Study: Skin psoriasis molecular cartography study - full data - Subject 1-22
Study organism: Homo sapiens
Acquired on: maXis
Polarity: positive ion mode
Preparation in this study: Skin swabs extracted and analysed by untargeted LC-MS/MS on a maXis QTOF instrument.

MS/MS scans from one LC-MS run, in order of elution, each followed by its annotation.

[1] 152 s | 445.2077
trace, 0-10% at m/z 283.1577 267.1479 229.1239 217.1223 [C14H17O2+] 199.1129 [C14H15O+] 193.0849 [C11H13O3+] 187.1099 [C13H15O+].
minor, 10-30% at m/z 266.1470 247.1335 [C15H19O3+ loss of C6H14O7].
dominant, 70-100% at m/z 265.1431 [C15H21O4+ loss of C6H12O6].
[M+H]+ of C21H32O10; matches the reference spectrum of CC(C=CC1(O)C2(C)COC1(C)CC(OC1OC(CO)C(O)C(O)C1O)C2)=CC(=O)O. Stereochemistry is not determined. Compound class: Lipids and lipid-like molecules > Prenol lipids.

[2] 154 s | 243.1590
minor, 10-30% at m/z 225.1104 208.1415 189.1242 167.1062 [C10H15O2+ loss of C3H8O2] 153.0921 149.0931 125.0974 99.0451 [C5H7O2+ loss of C8H16O2].
major, 30-70% at m/z 225.1490 [C13H21O3+ loss of H2O].
dominant, 70-100% at m/z 207.1382 [C13H19O2+ loss of 2 H2O].
The ion is C13H23O4+. This ion alone may not settle the call.

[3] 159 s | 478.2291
minor, 10-30% at m/z 478.2262 [C21H36NO11+ (precursor)] 476.3113 459.2816 329.1624 [C19H23NO4+•] 191.1057 [C12H15O2+].
major, 30-70% at m/z 295.1025 [C11H19O9+ loss of C10H17NO2] 209.1166 [C12H17O3+] 115.0382 [C5H7O3+] 107.0487 [C7H7O+].
dominant, 70-100% at m/z 133.0490 [C5H9O4+].
The ion is C21H36NO11+. Class: Fatty Acyls.

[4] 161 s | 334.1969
trace, 0-10% at m/z 316.1874 [C14H26N3O5+ loss of H2O] 129.0654 [C5H9N2O2+] 102.0549 [C4H8NO2+].
minor, 10-30% at m/z 247.1644 [C11H23N2O4+ loss of C3H5NO2] 175.0717 [C6H11N2O4+ loss of C8H17NO2] 173.1281 [C8H17N2O2+ loss of C6H11NO4] 149.0602 [C9H9O2+ loss of C5H19N3O4] 147.0751 [C5H11N2O3+ loss of C9H17NO3].
major, 30-70% at m/z 334.1980 [C14H28N3O6+ (precursor)].
dominant, 70-100% at m/z 160.1325 [C8H18NO2+ loss of C6H10N2O4].
Likely formula C14H27N3O6 ([M+H]+, ion C14H28N3O6+).
Ranked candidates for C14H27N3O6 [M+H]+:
  0.12 CCOC(=O)C(CC(C)C)NC(=O)C(CO)NC(=O)C(N)CO (in silico)
  0.88 something else

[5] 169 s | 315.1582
trace, 0-10% at m/z 241.0853 [C15H13O3+ loss of C4H10O] 212.0786 199.0728.
minor, 10-30% at m/z 297.1489 [C19H21O3+ loss of H2O] 280.1411 237.0899 [C16H13O2+ loss of C3H10O2] 225.0899 [C15H13O2+ loss of C4H10O2] 149.0593 [C9H9O2+ loss of C10H14O2].
major, 30-70% at m/z 211.0748 [C14H11O2+ loss of C5H12O2].
dominant, 70-100% at m/z 279.1377 [C19H19O2+ loss of 2 H2O].
The ion is C19H23O4+.

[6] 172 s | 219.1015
trace, 0-10% at m/z 201.1080 201.0934 175.0742 [C11H11O2+ loss of C2H4O] 159.0802 [C11H11O+ loss of C2H4O2] 157.0661 139.1110 131.0857 [C10H11+ loss of C3H4O3].
minor, 10-30% at m/z 189.0908 [C12H13O2+ loss of CH2O] 174.0677 [C11H10O2+•].
dominant, 70-100% at m/z 219.1018 [C13H15O3+ (precursor)].
The ion is C13H15O3+. May be an in-source fragment.

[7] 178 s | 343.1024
trace, 0-10% at m/z 343.0994 [C15H19O9+ (precursor)] 341.1913 199.0603 [C9H11O5+ loss of C6H8O4] 163.0758 [C10H11O2+ loss of C5H8O7] 155.0709 140.0460 97.0290.
minor, 10-30% at m/z 325.0892 [C15H17O8+ loss of H2O] 182.0524.
dominant, 70-100% at m/z 181.0494 [C9H9O4+ loss of C6H10O5].
The ion is C15H19O9+.

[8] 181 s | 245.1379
trace, 0-10% at m/z 229.1425 228.1216 211.1330 189.1131 [C9H17O4+ loss of C3H4O] 183.1010 [C10H15O3+ loss of C2H6O2] 132.0994 97.1003 [C7H13+ loss of C5H8O5].
minor, 10-30% at m/z 227.1272 [C12H19O4+ loss of H2O] 125.0955 [C8H13O+ loss of C4H8O4].
dominant, 70-100% at m/z 245.1384 [C12H21O5+ (precursor)].
The ion is C12H21O5+.
Ranked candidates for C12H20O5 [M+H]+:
  0.14 CC(=O)OC1C(C)OC(C)C(C)C1OC(C)=O
  0.06 CCC1OC(C)CC(OC(C)=O)C1OC(C)=O
  0.05 (4-acetyloxy-3,6-dimethyloxan-2-yl)methyl acetate, CC(=O)OCC1OC(C)CC(OC(C)=O)C1C
  0.75 something else

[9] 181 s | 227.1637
trace, 0-10% at m/z 123.0807 [C8H11O+ loss of C5H12O2] 110.1048.
minor, 10-30% at m/z 210.1540 191.1437 [C13H19O+ loss of 2 H2O] 169.1208 [C10H17O2+ loss of C3H6O] 151.1114 [C10H15O+ loss of C3H8O2].
major, 30-70% at m/z 127.1113 [C8H15O+ loss of C5H8O2] 109.1008 [C8H13+ loss of C5H10O3].
dominant, 70-100% at m/z 227.1638 [C13H23O3+ (precursor)] 209.1527 [C13H21O2+ loss of H2O].
The ion is C13H23O3+.

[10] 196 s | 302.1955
trace, 0-10% at m/z 302.1996 285.1658 268.1606 207.1356 191.1062 [C12H15O2+ loss of C3H13NO3] 189.1248 127.0749 [C7H11O2+ loss of C8H17NO3].
minor, 10-30% at m/z 249.1485 [C15H21O3+ loss of 2 H2O + NH3].
major, 30-70% at m/z 209.1168 [C12H17O3+ loss of C3H11NO2].
dominant, 70-100% at m/z 267.1592 [C15H23O4+ loss of H2O + NH3].
Likely formula C15H24O5 ([M+NH4]+, ion C15H28NO5+).

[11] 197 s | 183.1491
trace, 0-10% at m/z 167.1059 165.0894 157.1397 125.0608.
minor, 10-30% at m/z 100.0756 [C5H10NO+ loss of C5H9N].
dominant, 70-100% at m/z 183.1483 [C10H19N2O+ (precursor)] 156.1375 [C9H18NO+ loss of HCN].
Likely formula C10H18N2O ([M+H]+, ion C10H19N2O+).

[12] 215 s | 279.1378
trace, 0-10% at m/z 263.1378 232.1665 212.0826 [C14H12O2+•] 197.0594 [C13H9O2+ loss of C6H10].
minor, 10-30% at m/z 277.1019 262.1379 237.0902 [C16H13O2+ loss of C3H6] 225.0889 [C15H13O2+ loss of C4H6].
major, 30-70% at m/z 211.0757 [C14H11O2+ loss of C5H8].
dominant, 70-100% at m/z 279.1366 [C19H19O2+ (precursor)].
The ion is C19H19O2+.

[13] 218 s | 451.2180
trace, 0-10% at m/z 111.0439 [C6H7O2+].
minor, 10-30% at m/z 449.2510 434.2080 345.1550 [C16H25O8+ loss of C4H10O3] 323.1682 [C14H27O8+ loss of C6H8O3] 261.1332 [C12H21O6+ loss of C8H14O5].
major, 30-70% at m/z 433.2087 [C20H33O10+ loss of H2O] 173.0813 [C8H13O4+] 155.0693 [C8H11O3+].
dominant, 70-100% at m/z 217.1057 [C10H17O5+].
Likely formula C20H34O11 ([M+H]+, ion C20H35O11+). Class: Carboxylic acids and derivatives.
Ranked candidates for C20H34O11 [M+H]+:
  0.06 O=C(O)CCCCC(=O)OCCOCCOC(=O)CCCCC(=O)OCCOCCO (in silico)
  0.04 O=C(CCCCC(=O)OCCOCCOC(=O)CCCCC(=O)OCCO)OCCO (in silico)
  0.90 something else

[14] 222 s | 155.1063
trace, 0-10% at m/z 138.0973 113.0583 [C6H9O2+ loss of C3H6] 101.0609 93.0692 [C7H9+ loss of C2H6O2] 85.0293 [C4H5O2+ loss of C5H10].
minor, 10-30% at m/z 137.0952 [C9H13O+ loss of H2O] 119.0848 [C9H11+ loss of 2 H2O] 109.1011 [C8H13+ loss of CH2O2] 95.0857 [C7H11+ loss of C2H4O2].
dominant, 70-100% at m/z 155.1064 [C9H15O2+ (precursor)].
The ion is C9H15O2+. Class: Lactones.

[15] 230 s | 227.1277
trace, 0-10% at m/z 209.1574 209.1198 181.1229 [C11H17O2+ loss of CH2O2] 135.1155 [C10H15+ loss of C2H4O4] 125.0932 121.0649 [C8H9O+ loss of C4H10O3] 109.1008 [C8H13+ loss of C4H6O4] 95.0857 [C7H11+ loss of C5H8O4].
minor, 10-30% at m/z 163.1119 [C11H15O+ loss of CH2O2 + H2O].
dominant, 70-100% at m/z 227.1268 [C12H19O4+ (precursor)].
The ion is C12H19O4+.

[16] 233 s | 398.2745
trace, 0-10% at m/z 398.2763 [C18H40NO8+ (precursor)] 247.1547 207.1208 [C9H19O5+ loss of C9H21NO3] 132.0732 117.0910 [C6H13O2+] 103.0755 [C5H11O2+].
minor, 10-30% at m/z 382.2537 189.1132 [C9H17O4+].
dominant, 70-100% at m/z 381.2467 [C18H37O8+ loss of NH3] 131.0693 [C6H11O3+].
Likely formula C18H36O8 ([M+NH4]+, ion C18H40NO8+).
Ranked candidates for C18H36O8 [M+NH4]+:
  0.14 CC(O)COC(C)COC(C)COC(C)COC(C)COC(C)C(=O)O (in silico)
  0.07 CC(O)COC(C)COC(C)COC(C)COC(C)COCCC(=O)O
  0.07 CC(O)COC(C)COC(C)COC(C)C(=O)OC(C)COC(C)CO
  0.72 something else

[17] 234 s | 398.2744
trace, 0-10% at m/z 315.0863 175.1337 [C9H19O3+] 132.0726 117.0912 [C6H13O2+].
minor, 10-30% at m/z 382.2509 329.1915 247.1535.
major, 30-70% at m/z 189.1104 [C9H17O4+].
dominant, 70-100% at m/z 381.2483 [C18H37O8+ loss of NH3] 131.0701 [C6H11O3+].
Likely formula C18H36O8 ([M+NH4]+, ion C18H40NO8+).
Ranked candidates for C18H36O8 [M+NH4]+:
  0.14 CC(O)COC(C)COC(C)COC(C)COC(C)COC(C)C(=O)O (in silico)
  0.07 CC(O)COC(C)COC(C)COC(C)COC(C)COCCC(=O)O
  0.07 CC(O)COC(C)COC(C)COC(C)C(=O)OC(C)COC(C)CO
  0.72 something else

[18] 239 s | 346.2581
trace, 0-10% at m/z 193.1577 165.1276 [C11H17O+ loss of C7H19NO4] 155.1096.
minor, 10-30% at m/z 346.2591 [C18H36NO5+ (precursor)] 312.2250 293.2117 [C18H29O3+ loss of 2 H2O + NH3] 275.2006 [C18H27O2+ loss of H9NO3] 211.1713 125.0960 [C8H13O+].
dominant, 70-100% at m/z 311.2220 [C18H31O4+ loss of H2O + NH3].
Likely formula C18H32O5 ([M+NH4]+, ion C18H36NO5+).

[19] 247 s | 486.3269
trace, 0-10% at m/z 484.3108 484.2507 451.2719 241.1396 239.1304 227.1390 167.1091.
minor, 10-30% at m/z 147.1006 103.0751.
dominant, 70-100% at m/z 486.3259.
Not annotated.

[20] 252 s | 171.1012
trace, 0-10% at m/z 153.0890 135.0801 [C9H11O+ loss of 2 H2O] 125.0943 93.0696 [C7H9+ loss of C2H6O3] 85.0638 [C5H9O+ loss of C4H6O2].
minor, 10-30% at m/z 111.0442 [C6H7O2+ loss of C3H8O] 101.0235 [C4H5O3+ loss of C5H10] 99.0462.
major, 30-70% at m/z 107.0849 [C8H11+ loss of CH2O2 + H2O].
dominant, 70-100% at m/z 171.1016 [C9H15O3+ (precursor)].
The ion is C9H15O3+. May be an in-source fragment.

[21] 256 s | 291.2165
trace, 0-10% at m/z 215.1663 158.1208 101.0978 83.0836.
minor, 10-30% at m/z 175.1314 [C9H19O3+ loss of C6H12O2] 117.0907 [C6H13O2+ loss of C9H18O3] 115.0749 [C6H11O2+ loss of C9H20O3].
major, 30-70% at m/z 291.2149 [C15H31O5+ (precursor)] 99.0808 [C6H11O+ loss of C9H20O4].
dominant, 70-100% at m/z 157.1216 [C9H17O2+ loss of C6H14O3].
The ion is C15H31O5+.

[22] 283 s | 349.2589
trace, 0-10% at m/z 215.1634 [C12H23O3+ loss of C6H14O3] 175.1304 158.1252 115.0747 [C6H11O2+] 101.0936 100.0832.
minor, 10-30% at m/z 117.0905 [C6H13O2+].
major, 30-70% at m/z 349.2568 [C18H37O6+ (precursor)] 99.0806 [C6H11O+].
dominant, 70-100% at m/z 157.1218 [C9H17O2+ loss of C9H20O4].
The ion is C18H37O6+.

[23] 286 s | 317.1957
major, 30-70% at m/z 317.1953 [C16H29O6+ (precursor)] 281.1746 [C16H25O4+ loss of 2 H2O] 153.1272 [C10H17O+ loss of C6H12O5] 149.0602 [C9H9O2+ loss of C7H20O4] 129.0537 [C6H9O3+ loss of C10H20O3] 111.0435 [C6H7O2+] 101.0608.
dominant, 70-100% at m/z 299.1861 [C16H27O5+ loss of H2O] 171.1374 [C10H19O2+ loss of C6H10O4] 147.0657 [C6H11O4+ loss of C10H18O2].
Likely formula C16H28O6 ([M+H]+, ion C16H29O6+).
Ranked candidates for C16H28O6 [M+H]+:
  0.13 O=C(O)CCCCCCCCCOC(=O)CCCCC(=O)O (in silico)
  0.04 CCCCCCCC(CC(=O)O)OC(=O)CCCCC(=O)O (in silico)
  0.04 2-hydroxy-2-(5-hydroxynonan-5-yl)-1,3-dioxonane-4,9-dione, CCCCC(O)(CCCC)C1(O)OC(=O)CCCCC(=O)O1
  0.79 something else

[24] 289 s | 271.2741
trace, 0-10% at m/z 183.1731.
minor, 10-30% at m/z 254.2462 [C16H32NO+ loss of NH3] 241.2350.
dominant, 70-100% at m/z 271.2742 [C16H35N2O+ (precursor)] 240.2316 [C15H30NO+ loss of CH5N].
Likely formula C16H34N2O ([M+H]+, ion C16H35N2O+).
Ranked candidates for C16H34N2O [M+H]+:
  0.30 N-[3-(methylamino)propyl]dodecanamide, CCCCCCCCCCCC(=O)NCCCNC
  0.07 N-(3-aminopropyl)-N-methyldodecanamide, CCCCCCCCCCCC(=O)N(C)CCCN
  0.63 something else

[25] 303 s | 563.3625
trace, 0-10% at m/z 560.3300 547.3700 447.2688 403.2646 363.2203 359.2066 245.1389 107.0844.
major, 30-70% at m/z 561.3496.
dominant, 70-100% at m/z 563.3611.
No annotation.

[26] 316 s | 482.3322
trace, 0-10% at m/z 216.1675.
minor, 10-30% at m/z 158.1229 117.0534 [C5H9O3+] 109.1023 101.0957 [C6H13O+] 99.0800 [C6H11O+].
major, 30-70% at m/z 465.3100 215.1646 [C12H23O3+].
dominant, 70-100% at m/z 482.3325 157.1226 [C9H17O2+].
Likely formula C23H44O9 ([M+NH4]+, ion C23H48NO9+).
Ranked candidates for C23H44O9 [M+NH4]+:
  0.11 C=CCOCC(C)OCC(C)OCC(C)OCC(C)OCC(C)OCC(C)OCC(=O)O (in silico)
  0.89 something else

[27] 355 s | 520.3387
trace, 0-10% at m/z 502.3236 233.1726 [C12H25O4+] 215.1634 [C12H23O3+] 175.1336 [C9H19O3+] 117.0913 [C6H13O2+] 99.0796 [C6H11O+].
minor, 10-30% at m/z 104.1060 [C5H14NO+].
major, 30-70% at m/z 157.1221 [C9H17O2+].
dominant, 70-100% at m/z 520.3398 [C26H51NO7P+ (precursor)] 184.0731 [C5H15NO4P+].
Fragments are those of a lysophosphatidylcholine. Mass fits LPC 18:2, C26H50NO7P, as [M+H]+.

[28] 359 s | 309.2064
trace, 0-10% at m/z 307.2291 292.1965 290.2164 157.1228 117.0900 99.0810.
minor, 10-30% at m/z 293.2112 291.1955 [C18H27O3+ loss of H2O] 194.1252.
dominant, 70-100% at m/z 193.1221 [C12H17O2+ loss of C6H12O2].
The ion is C18H29O4+.

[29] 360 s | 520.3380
trace, 0-10% at m/z 133.0845.
minor, 10-30% at m/z 518.3290 517.3115 157.1221 [C9H17O2+] 149.0574 117.0902 [C6H13O2+] 104.1055 99.0796 [C6H11O+].
dominant, 70-100% at m/z 520.3412 [C26H51NO7P+ (precursor)] 184.0729 [C5H15NO4P+].
Fragments are those of a lysophosphatidylcholine. Mass fits LPC 18:2, C26H50NO7P, as [M+H]+.

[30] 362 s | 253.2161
minor, 10-30% at m/z 237.1824 219.2113 191.1767 139.1094.
major, 30-70% at m/z 253.2166 [C16H29O2+ (precursor)] 217.1962 [C16H25+ loss of 2 H2O] 161.1326 137.0958 [C9H13O+ loss of C7H16O] 97.1018 [C7H13+ loss of C9H16O2].
dominant, 70-100% at m/z 235.2063 [C16H27O+ loss of H2O].
The ion is C16H29O2+.
